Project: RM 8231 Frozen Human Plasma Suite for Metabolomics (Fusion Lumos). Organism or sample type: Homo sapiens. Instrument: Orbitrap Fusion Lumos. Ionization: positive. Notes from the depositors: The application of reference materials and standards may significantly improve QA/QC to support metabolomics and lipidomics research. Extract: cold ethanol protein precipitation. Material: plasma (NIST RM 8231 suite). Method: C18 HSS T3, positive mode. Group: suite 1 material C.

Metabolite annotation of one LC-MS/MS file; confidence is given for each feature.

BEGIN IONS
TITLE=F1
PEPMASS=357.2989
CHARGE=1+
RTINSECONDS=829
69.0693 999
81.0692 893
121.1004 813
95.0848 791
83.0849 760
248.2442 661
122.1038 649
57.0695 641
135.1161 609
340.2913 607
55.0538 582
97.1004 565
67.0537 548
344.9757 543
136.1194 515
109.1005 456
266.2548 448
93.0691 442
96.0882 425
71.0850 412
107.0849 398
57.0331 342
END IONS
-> Lipid MG 18:1 (C21H40O4, [M+H]+); chains and positions are not fixed. Estimated probability 0.92.
Peak assignments: 55.0538 C4H7+ | 57.0331 C3H5O+ | 57.0695 C4H9+ | 67.0537 C5H7+ | 69.0693 C5H9+ | 71.0850 C5H11+ | 81.0692 C6H9+ | 83.0849 C6H11+ | 93.0691 C7H9+ | 95.0848 C7H11+ | 97.1004 C7H13+ | 107.0849 C8H11+ | 109.1005 C8H13+ | 121.1004 C9H13+ | 135.1161 C10H15+

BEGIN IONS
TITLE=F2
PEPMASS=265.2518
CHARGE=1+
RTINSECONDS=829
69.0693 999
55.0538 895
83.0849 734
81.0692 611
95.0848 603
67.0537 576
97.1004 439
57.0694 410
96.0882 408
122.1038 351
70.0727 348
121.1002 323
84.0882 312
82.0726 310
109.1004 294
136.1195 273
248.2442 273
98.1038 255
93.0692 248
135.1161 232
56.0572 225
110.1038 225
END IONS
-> The ion is C18H33O+. Estimated probability 1.00.
Peak assignments: 55.0538 C4H7+ | 57.0694 C4H9+ | 67.0537 C5H7+ | 69.0693 C5H9+ | 81.0692 C6H9+ | 83.0849 C6H11+ | 93.0692 C7H9+ | 95.0848 C7H11+ | 97.1004 C7H13+ | 109.1004 C8H13+ | 121.1002 C9H13+ | 135.1161 C10H15+

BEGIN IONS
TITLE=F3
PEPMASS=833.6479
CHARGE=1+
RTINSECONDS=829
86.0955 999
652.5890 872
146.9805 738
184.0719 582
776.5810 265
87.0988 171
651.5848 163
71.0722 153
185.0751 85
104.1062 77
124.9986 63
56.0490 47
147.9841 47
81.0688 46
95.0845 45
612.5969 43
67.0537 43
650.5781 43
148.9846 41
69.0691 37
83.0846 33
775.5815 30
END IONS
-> Likely formula C47H91N2O6P ([M+Na]+, ion C47H91N2NaO6P+). Estimated probability 0.92.
Peak assignments: 56.0490 C3H6N+ | 67.0537 C5H7+ | 81.0688 C6H9+ | 86.0955 C5H12N+ | 95.0845 C7H11+ | 104.1062 C5H14NO+ | 146.9805 C2H5NaO4P+

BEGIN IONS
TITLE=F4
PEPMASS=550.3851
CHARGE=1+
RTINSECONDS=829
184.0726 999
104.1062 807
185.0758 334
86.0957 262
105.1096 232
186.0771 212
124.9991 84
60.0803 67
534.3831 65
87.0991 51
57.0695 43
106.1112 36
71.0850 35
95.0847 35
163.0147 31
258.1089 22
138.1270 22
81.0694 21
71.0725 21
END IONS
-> lysophosphatidylcholine; LPC 20:1; C28H56NO7P; [M+H]+.
Peak assignments: 57.0695 C4H9+ | 60.0803 C3H10N+ | 86.0957 C5H12N+ | 104.1062 C5H14NO+ | 124.9991 C2H6O4P+ | 184.0726 C5H15NO4P+

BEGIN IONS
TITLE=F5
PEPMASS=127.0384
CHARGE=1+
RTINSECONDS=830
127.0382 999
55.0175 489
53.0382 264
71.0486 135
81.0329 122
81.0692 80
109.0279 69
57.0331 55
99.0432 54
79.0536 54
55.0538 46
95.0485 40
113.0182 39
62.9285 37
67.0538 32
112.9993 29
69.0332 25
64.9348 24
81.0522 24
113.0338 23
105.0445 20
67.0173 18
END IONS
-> The ion is C6H7O3+. Estimated probability 0.99.
Peak assignments: 53.0382 C4H5+ | 55.0175 C3H3O+ | 55.0538 C4H7+ | 57.0331 C3H5O+ | 69.0332 C4H5O+ | 71.0486 C4H7O+ | 81.0329 C5H5O+ | 99.0432 C5H7O2+ | 109.0279 C6H5O2+ | 127.0382 precursor

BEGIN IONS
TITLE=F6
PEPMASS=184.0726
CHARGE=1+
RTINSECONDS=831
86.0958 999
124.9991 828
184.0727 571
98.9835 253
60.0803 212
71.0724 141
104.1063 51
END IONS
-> The ion is C5H15NO4P+. May be an in-source fragment. Estimated probability 1.00.
Peak assignments: 60.0803 C3H10N+ | 86.0958 C5H12N+ | 98.9835 H4O4P+ | 104.1063 C5H14NO+ | 124.9991 C2H6O4P+ | 184.0727 precursor

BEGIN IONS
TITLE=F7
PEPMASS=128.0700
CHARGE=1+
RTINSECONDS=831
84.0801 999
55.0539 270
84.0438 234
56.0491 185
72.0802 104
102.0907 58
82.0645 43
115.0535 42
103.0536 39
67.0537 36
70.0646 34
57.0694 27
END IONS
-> The ion is C6H10NO2+. Estimated probability 0.99.
Peak assignments: 55.0539 C4H7+ | 56.0491 C3H6N+ | 72.0802 C4H10N+ | 82.0645 C5H8N+ | 84.0438 C4H6NO+ | 84.0801 C5H10N+

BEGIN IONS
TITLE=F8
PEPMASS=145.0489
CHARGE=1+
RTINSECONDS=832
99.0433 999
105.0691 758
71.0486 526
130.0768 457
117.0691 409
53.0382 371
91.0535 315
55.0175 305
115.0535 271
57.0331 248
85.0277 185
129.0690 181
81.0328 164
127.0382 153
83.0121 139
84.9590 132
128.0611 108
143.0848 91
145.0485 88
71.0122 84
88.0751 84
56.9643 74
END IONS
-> The ion is C6H9O4+. Estimated probability 0.99.
Peak assignments: 53.0382 C4H5+ | 55.0175 C3H3O+ | 57.0331 C3H5O+ | 71.0122 C3H3O2+ | 71.0486 C4H7O+ | 81.0328 C5H5O+ | 83.0121 C4H3O2+ | 85.0277 C4H5O2+ | 99.0433 C5H7O2+ | 127.0382 C6H7O3+ | 145.0485 precursor

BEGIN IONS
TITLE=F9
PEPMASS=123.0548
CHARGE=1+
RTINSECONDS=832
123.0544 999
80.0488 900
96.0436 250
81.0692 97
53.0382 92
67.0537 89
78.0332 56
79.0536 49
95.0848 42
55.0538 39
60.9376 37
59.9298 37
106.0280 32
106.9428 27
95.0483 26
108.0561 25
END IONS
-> Level 3: C6H6N2O | [M+H]+ | Nicotinamide or isomer | NC(=O)c1cccnc1 The spectrum does not separate it from Isonicotinamide (NC(=O)c1ccncc1).
Peak assignments: 53.0382 C4H5+ | 78.0332 C5H4N+ | 80.0488 C5H6N+ | 96.0436 C5H6NO+ | 106.0280 C6H4NO+ | 123.0544 precursor

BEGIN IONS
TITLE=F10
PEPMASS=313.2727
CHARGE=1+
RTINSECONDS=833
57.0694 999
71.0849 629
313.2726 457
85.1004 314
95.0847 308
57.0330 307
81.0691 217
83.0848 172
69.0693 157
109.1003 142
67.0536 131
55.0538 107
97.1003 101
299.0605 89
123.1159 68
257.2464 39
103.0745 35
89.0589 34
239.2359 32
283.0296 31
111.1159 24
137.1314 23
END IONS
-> The ion is C19H37O3+. Estimated probability 1.00.
Peak assignments: 55.0538 C4H7+ | 57.0330 C3H5O+ | 57.0694 C4H9+ | 67.0536 C5H7+ | 69.0693 C5H9+ | 71.0849 C5H11+ | 81.0691 C6H9+ | 83.0848 C6H11+ | 85.1004 C6H13+ | 95.0847 C7H11+ | 97.1003 C7H13+ | 109.1003 C8H13+ | 123.1159 C9H15+ | 313.2726 precursor

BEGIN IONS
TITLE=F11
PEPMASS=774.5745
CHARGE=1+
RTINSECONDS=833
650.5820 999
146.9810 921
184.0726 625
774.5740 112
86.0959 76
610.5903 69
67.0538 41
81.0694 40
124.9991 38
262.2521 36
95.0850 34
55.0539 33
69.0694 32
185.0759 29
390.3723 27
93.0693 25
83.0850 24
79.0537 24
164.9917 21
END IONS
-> No confident match or formula.

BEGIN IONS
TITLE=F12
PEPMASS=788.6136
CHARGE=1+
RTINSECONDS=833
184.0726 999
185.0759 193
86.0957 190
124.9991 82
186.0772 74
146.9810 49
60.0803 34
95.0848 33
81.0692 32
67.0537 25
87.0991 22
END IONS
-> Lipid PC 36:1 (C44H86NO8P, [M+H]+); chains and positions are not fixed. Estimated probability 0.95.
Peak assignments: 86.0957 C5H12N+ | 124.9991 C2H6O4P+ | 184.0726 C5H15NO4P+
